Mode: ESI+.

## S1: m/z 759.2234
1. 85.027 0.021
2. 121.026 0.509 = C7H5O2+
3. 122.029 0.048
4. 129.052 0.023
5. 145.046 0.011
6. 147.064 0.012
7. 271.056 0.146 = C15H11O5+
8. 272.059 0.027
9. 289.066 1.000 = C15H13O6+
10. 290.070 0.177
11. 291.072 0.025
12. 313.065 0.063
13. 314.068 0.014
14. 331.077 0.031
15. 355.075 0.022
16. 397.088 0.013
17. 415.096 0.030
18. 417.114 0.015
19. 433.107 0.045 = C21H21O10+
20. 434.110 0.012
21. 451.115 0.014
-> Likely formula C33H42O20 ([M+H]+, ion C33H43O20+). Likely class: Flavonoids. (p = 0.99). Observed at 146 s.

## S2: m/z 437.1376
1. 86.095 0.010
2. 107.047 0.149 = C7H7O+
3. 108.051 0.017
4. 121.062 0.014
5. 127.038 0.012
6. 129.099 0.037
7. 139.036 1.000 = C7H7O3+
8. 140.040 0.083
9. 145.062 0.032
10. 149.057 0.284 = C9H9O2+
11. 150.060 0.032
12. 151.035 0.019
13. 163.036 0.022
14. 163.074 0.022
15. 169.048 0.032
16. 173.057 0.021
17. 181.047 0.029
18. 191.067 0.172 = C11H11O3+
19. 192.071 0.019
20. 233.078 0.023
21. 257.077 0.043 = C15H13O4+
22. 275.087 0.349 = C15H15O5+
23. 276.089 0.053
-> [M+H]+ of C21H24O10: OCC1OC(Oc2cc(O)c3c(c2)OC(c2ccc(O)cc2)C(O)C3)C(O)C(O)C1O, or an isomer much like it. Likely class: Flavonoids. (p = 0.95). Observed at 148 s.
Candidates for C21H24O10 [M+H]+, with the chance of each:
OCC1OC(Oc2cc(O)c3c(c2)OC(c2ccc(O)cc2)C(O)C3)C(O)C(O)C1O 39%
epiafzelechin 3-o-beta-d-allopyranoside, OCC1OC(OC2Cc3c(O)cc(O)cc3OC2c2ccc(O)cc2)C(O)C(O)C1O 7%
OCC1OC(Oc2cc(O)cc3c2CC(O)C(c2ccc(O)cc2)O3)C(O)C(O)C1O 4%
OCC1OC(Oc2ccc(C3Oc4cc(O)cc(O)c4CC3O)cc2)C(O)C(O)C1O 4%
none of these 46%

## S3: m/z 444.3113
1. 84.079 0.181 = C5H10N+
2. 86.096 0.278 = C5H12N+
3. 102.053 0.154
4. 110.069 0.352
5. 119.069 0.132 = C5H11O3+
6. 129.099 1.000
7. 130.104 0.169
8. 136.074 0.663
9. 147.072 0.113
10. 147.110 0.099
11. 163.036 0.351
12. 173.125 0.154
13. 175.116 0.212
14. 183.109 0.141 = C4H15N4O4+
15. 189.083 0.111
16. 200.136 0.175 = C9H18N3O2+
17. 201.119 0.206
18. 217.078 0.112
19. 220.096 0.144 = C12H14NO3+
20. 254.112 0.167
21. 269.124 0.487
22. 270.176 0.125 = C8H24N5O5+
23. 291.167 0.101 = C11H23N4O5+
24. 298.102 0.148
25. 315.128 0.482
26. 316.132 0.097
27. 369.174 0.122
28. 385.252 0.228
-> Likely formula C21H41N5O5 ([M+H]+, ion C21H42N5O5+). (p = 0.91). Observed at 152 s.

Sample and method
Species: Solanum tuberosum
Acquired on: maXis
Preparation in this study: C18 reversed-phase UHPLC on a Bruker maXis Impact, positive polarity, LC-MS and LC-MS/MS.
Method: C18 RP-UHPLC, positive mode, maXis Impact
Study: Food potato 2018
Repository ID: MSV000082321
